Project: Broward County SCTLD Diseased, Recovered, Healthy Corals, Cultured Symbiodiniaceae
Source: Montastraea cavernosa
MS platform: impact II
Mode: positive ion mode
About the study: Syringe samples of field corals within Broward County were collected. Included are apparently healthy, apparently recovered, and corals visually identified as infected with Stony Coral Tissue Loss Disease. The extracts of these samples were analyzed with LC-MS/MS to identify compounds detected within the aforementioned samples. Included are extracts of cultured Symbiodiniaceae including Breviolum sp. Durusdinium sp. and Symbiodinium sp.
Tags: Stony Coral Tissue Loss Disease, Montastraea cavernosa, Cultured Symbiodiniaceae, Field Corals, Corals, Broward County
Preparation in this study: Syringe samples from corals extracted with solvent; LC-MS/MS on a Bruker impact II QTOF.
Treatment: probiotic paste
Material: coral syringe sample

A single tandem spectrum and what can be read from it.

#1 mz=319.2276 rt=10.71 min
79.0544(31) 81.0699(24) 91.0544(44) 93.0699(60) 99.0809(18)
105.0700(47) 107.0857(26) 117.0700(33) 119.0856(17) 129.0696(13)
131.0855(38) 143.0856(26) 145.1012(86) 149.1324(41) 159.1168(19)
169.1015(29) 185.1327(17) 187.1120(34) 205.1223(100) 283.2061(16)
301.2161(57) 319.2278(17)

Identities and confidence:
1 (319.2276): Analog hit: Carboprostacyclin | CCCCCC(O)C=CC1C(O)CC2CC(=CCCCC(=O)O)CC21 | [M+H-H2O]+ | delta -14.0157 | -CH2. Ion formula C20H31O3+. The formula is firmer than the structure.
Peaks: 79.0544 C6H7+; 81.0699 C6H9+; 91.0544 C7H7+; 93.0699 C7H9+; 105.0700 C8H9+; 107.0857 C8H11+; 117.0700 C9H9+; 119.0856 C9H11+; 129.0696 C10H9+; 131.0855 C10H11+; 143.0856 C11H11+; 145.1012 C11H13+; 149.1324 C11H17+; 159.1168 C12H15+; 185.1327 C14H17+; 205.1223 C13H17O2+; 283.2061 C20H27O+; 301.2161 C20H29O2+; 319.2278 C20H31O3+ precursor
